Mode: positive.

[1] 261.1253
261.124/100 "C14H17N2O3+ precursor"
107.050/58 "C7H7O+"
136.077/51 "C8H10NO+"
70.066/19 "C4H8N+"
154.074/15
91.055/7
233.128/5 "C13H17N2O2+"
Assignment: Level 3: C14H16N2O3 | [M+H]+ | cyclo(tyrosyl-prolyl) or isomer | O=C1C(Cc2ccc(O)cc2)N=C(O)C2CCCN12. Compound class: Organic acids and derivatives > Carboxylic acids and derivatives. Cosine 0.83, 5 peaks. tR 64 s.

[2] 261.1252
261.124/100 "C14H17N2O3+ precursor"
107.050/59 "C7H7O+"
136.076/49 "C8H10NO+"
70.065/19 "C4H8N+"
154.074/18
113.072/10 "C5H9N2O+"
91.055/6 "C7H7+"
233.129/5 "C13H17N2O2+"
Assignment: Formula C14H16N2O3, ion [M+H]+. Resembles cyclo(tyrosyl-prolyl) (O=C1C(Cc2ccc(O)cc2)N=C(O)C2CCCN12) but not peak for peak; possibly an isomer. Belongs to Organic acids and derivatives > Carboxylic acids and derivatives. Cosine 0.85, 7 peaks. tR 66 s.

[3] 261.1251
261.124/100 "C14H17N2O3+ precursor"
107.050/59 "C7H7O+ hydroxybenzyl"
136.076/50 "C8H10NO+ tyrosine immonium"
70.066/20 "C4H8N+ pyrrolinium (proline/pyrrolidine immonium)"
154.074/17
113.072/11 "C5H9N2O+"
233.129/5 "C13H17N2O2+"
147.045/4 "C9H7O2+"
Assignment: [M+H]+ of cyclo(tyrosyl-prolyl) (C14H16N2O3); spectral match. O=C1C(Cc2ccc(O)cc2)N=C(O)C2CCCN12. Belongs to Carboxylic acids and derivatives. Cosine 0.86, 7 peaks. tR 78 s.

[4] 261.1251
261.124/100 "C14H17N2O3+ precursor"
107.050/53 "C7H7O+"
136.076/47 "C8H10NO+"
70.065/17 "C4H8N+"
154.074/17
113.071/8 "C5H9N2O+"
91.055/7 "C7H7+"
233.129/4 "C13H17N2O2+"
Assignment: C14H16N2O3, [M+H]+: cyclo(tyrosyl-prolyl) or an isomer (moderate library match). O=C1C(Cc2ccc(O)cc2)N=C(O)C2CCCN12. Compound class: Organic acids and derivatives > Carboxylic acids and derivatives. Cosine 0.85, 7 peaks. tR 79 s.

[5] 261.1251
261.124/100 "C14H17N2O3+ precursor"
107.050/53 "C7H7O+"
136.077/46 "C8H10NO+"
70.066/18 "C4H8N+"
154.075/14
91.055/9 "C7H7+"
113.072/8 "C5H9N2O+"
233.129/4 "C13H17N2O2+"
Assignment: Formula C14H16N2O3, ion [M+H]+. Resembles cyclo(tyrosyl-prolyl) (O=C1C(Cc2ccc(O)cc2)N=C(O)C2CCCN12) but not peak for peak; possibly an isomer. (Carboxylic acids and derivatives). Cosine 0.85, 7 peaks. tR 81 s.

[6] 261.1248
261.124/100 "C14H17N2O3+ precursor"
107.050/70 "C7H7O+"
136.076/57 "C8H10NO+"
70.065/22 "C4H8N+"
154.074/20
113.072/11 "C5H9N2O+"
91.055/6 "C7H7+"
Assignment: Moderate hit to cyclo(tyrosyl-prolyl), C12CCCN1C(=O)C(Cc1ccc(O)cc1)N=C2O; C14H16N2O3 as [M+H]+. The formula is firmer than the structure. (Organic acids and derivatives / Carboxylic acids and derivatives). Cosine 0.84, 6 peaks. tR 93 s.

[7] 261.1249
261.124/100 "C14H17N2O3+ precursor"
107.050/68 "C7H7O+ hydroxybenzyl"
136.076/56 "C8H10NO+ tyrosine immonium"
70.065/19 "C4H8N+ pyrrolinium (proline/pyrrolidine immonium)"
154.074/19
98.061/16 "C5H8NO+"
113.072/10 "C5H9N2O+"
91.055/8 "C7H7+ benzyl/tropylium"
Assignment: C14H16N2O3, seen as [M+H]+. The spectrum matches cyclo(tyrosyl-prolyl), OC1=NC(Cc2ccc(O)cc2)C(=O)N2CCCC12 (MSI level 2). Regioisomers cannot be ruled out by MS2. Belongs to Carboxylic acids and derivatives. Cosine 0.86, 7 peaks. tR 96 s.

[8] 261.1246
261.124/100 "C14H17N2O3+ precursor"
107.050/65 "C7H7O+ hydroxybenzyl"
136.076/49 "C8H10NO+ tyrosine immonium"
70.065/22 "C4H8N+ pyrrolinium (proline/pyrrolidine immonium)"
154.074/19
98.061/13 "C5H8NO+"
113.072/9 "C5H9N2O+"
91.055/8 "C7H7+ benzyl/tropylium"
119.050/7 "C8H7O+"
Assignment: Putatively cyclo(tyrosyl-prolyl) (C14H16N2O3, [M+H]+): O=C1C(Cc2ccc(O)cc2)N=C(O)C2CCCN12. Compound class: Organic acids and derivatives / Carboxylic acids and derivatives. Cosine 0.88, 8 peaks. tR 108 s.

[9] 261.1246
261.124/100 "C14H17N2O3+ precursor"
107.050/50 "C7H7O+ hydroxybenzyl"
136.076/43 "C8H10NO+ tyrosine immonium"
70.065/17 "C4H8N+ pyrrolinium (proline/pyrrolidine immonium)"
154.074/17
98.061/11 "C5H8NO+"
113.071/8 "C5H9N2O+"
91.055/6 "C7H7+ benzyl/tropylium"
119.050/5 "C8H7O+"
233.129/4 "C13H17N2O2+"
Assignment: [M+H]+, C14H16N2O3, C1(=O)C(Cc2ccc(O)cc2)N=C(O)C2CCCN12, cyclo(tyrosyl-prolyl) [level 2] Stereochemistry is not determined. Class: Organic acids and derivatives / Carboxylic acids and derivatives. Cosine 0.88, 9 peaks. tR 111 s.

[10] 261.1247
261.123/100 "C14H17N2O3+ precursor"
107.050/76 "C7H7O+ hydroxybenzyl"
136.076/62 "C8H10NO+ tyrosine immonium"
70.065/25 "C4H8N+ pyrrolinium (proline/pyrrolidine immonium)"
154.074/20
233.128/4 "C13H17N2O2+"
Assignment: [M+H]+, C14H16N2O3, O=C1C(Cc2ccc(O)cc2)N=C(O)C2CCCN12, cyclo(tyrosyl-prolyl) [level 2] Isomers are not excluded. Class: Carboxylic acids and derivatives. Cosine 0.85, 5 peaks. tR 125 s.

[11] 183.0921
183.092/100 "C12H11N2+ precursor"
115.055/20 "C9H7+"
142.065/5 "C10H8N+"
168.068/5
156.081/1 "C11H10N+"
Assignment: Harman, Cc1nccc2c1[nH]c1ccccc12; C12H10N2, [M+H]+. No standard was run. Class: Harmala alkaloids. Confidence 0.92. tR 255 s.
Possible structures for C12H10N2 [M+H]+ (probability): 92% Harman, Cc1nccc2c1[nH]c1ccccc12 | 8% something else

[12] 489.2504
245.128/100 "C14H17N2O2+"
246.132/14
120.081/12 "C8H10N+"
70.065/6 "C4H8N+"
Assignment: Ion formula C28H33N4O4+; adduct and structure open. Class: Carboxylic acids and derivatives. Confidence 1.00. tR 276 s.

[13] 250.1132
182.050/100 "C6H8N5S+"
250.112/68 "C11H16N5S+ precursor"
134.047/41 "C5H4N5+"
165.023/13 "C6H5N4S+"
Assignment: C11H16N5S+; most likely C11H15N5S as [M+H]+. No structure assigned. Class: Imidazopyrimidines. Confidence 0.97. tR 430 s.
Possible structures for C11H15N5S [M+H]+ (probability): 34% N-(3-methylbut-2-enyl)-2-methylsulfanyl-7H-purin-6-amine, CSc1nc(NCC=C(C)C)c2[nH]cnc2n1 | 66% something else

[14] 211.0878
211.087/100 "C13H11N2O+ precursor"
169.077/59 "C11H9N2+"
193.077/48 "C13H9N2+"
167.061/12 "C11H7N2+"
140.050/3 "C10H6N+"
98.061/3
70.065/3
Assignment: 1-acetyl beta carboline, CC(=O)c1nccc2c1[nH]c1ccccc12; C13H10N2O, [M+H]+. No standard was run. Class: Harmala alkaloids. Confidence 0.92. tR 456 s.
Possible structures for C13H10N2O [M+H]+ (probability): 92% 1-acetyl beta carboline, CC(=O)c1nccc2c1[nH]c1ccccc12 | 8% something else

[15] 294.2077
294.207/100 "C17H28NO3+ precursor"
276.195/23 "C17H26NO2+"
152.071/22 "C8H10NO2+"
169.123/21 "C10H17O2+"
223.133/15 "C13H19O3+"
126.092/12 "C7H12NO+"
96.081/8 "C6H10N+"
81.070/7 "C6H9+"
84.081/7 "C5H10N+"
109.065/7 "C7H9O+"
249.185/5 "C16H25O2+"
Assignment: C17H28NO3+; most likely C17H27NO3 as [M+H]+. No structure assigned. Confidence 0.90. tR 462 s.

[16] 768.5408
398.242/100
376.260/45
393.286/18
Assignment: Not annotated. tR 575 s.

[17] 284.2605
238.253/100 "C16H32N+"
284.259/67 "C17H34NO2+ precursor"
95.086/30 "C7H11+"
81.071/15 "C6H9+"
109.102/11 "C8H13+"
83.086/8 "C6H11+"
123.117/5 "C9H15+"
67.055/4 "C5H7+"
Assignment: C17H34NO2+; most likely C17H33NO2 as [M+H]+. No structure assigned. Confidence 0.95. tR 626 s.
Possible structures for C17H33NO2 [M+H]+ (probability): 9% CCCCCCCCCCCC1CCCC(C(=O)O)N1 (in silico) | 8% CCCCCCC=CCCCCCCCC(N)C(=O)O (in silico) | 8% 5-dodecylpyrrolidine-2-carboxylic acid, CCCCCCCCCCCCC1CCC(C(=O)O)N1 | 75% something else

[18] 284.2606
238.253/100 "C16H32N+"
284.258/74 "C17H34NO2+ precursor"
95.086/27 "C7H11+"
81.070/19 "C6H9+"
109.102/12 "C8H13+"
97.102/6 "C7H13+"
123.118/4 "C9H15+"
Assignment: C17H34NO2+; most likely C17H33NO2 as [M+H]+. No structure assigned. Confidence 0.95. tR 629 s.
Possible structures for C17H33NO2 [M+H]+ (probability): 9% CCCCCCCCCCCC1CCCC(C(=O)O)N1 (in silico) | 8% CCCCCCC=CCCCCCCCC(N)C(=O)O (in silico) | 8% 5-dodecylpyrrolidine-2-carboxylic acid, CCCCCCCCCCCCC1CCC(C(=O)O)N1 | 75% something else

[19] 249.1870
189.165/100 "C14H21+"
249.185/87 "C16H25O2+ precursor"
133.102/38 "C10H13+"
147.118/27 "C11H15+"
119.086/26 "C9H11+"
121.102/18 "C9H13+"
135.118/12 "C10H15+"
149.133/9 "C11H17+"
107.086/8 "C8H11+"
81.070/7 "C6H9+"
95.086/5 "C7H11+"
Assignment: Ion formula C16H25O2+; adduct and structure open. Confidence 1.00. tR 696 s.

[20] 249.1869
189.165/100 "C14H21+"
249.186/97 "C16H25O2+ precursor"
133.102/38 "C10H13+"
121.102/36 "C9H13+"
147.117/27 "C11H15+"
119.086/25 "C9H11+"
136.125/23
149.133/11 "C11H17+"
105.070/9 "C8H9+"
81.070/7 "C6H9+"
71.049/6 "C4H7O+"
123.117/5 "C9H15+"
174.141/5
Assignment: Ion formula C16H25O2+; adduct and structure open. Confidence 1.00. tR 697 s.

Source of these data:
Species: Burkholderia multivorans
MS platform: impact II
Run details: time: 24 h; treatment: untreated control; medium: LB; extract: ethyl acetate; strain: ATCC17616
Study: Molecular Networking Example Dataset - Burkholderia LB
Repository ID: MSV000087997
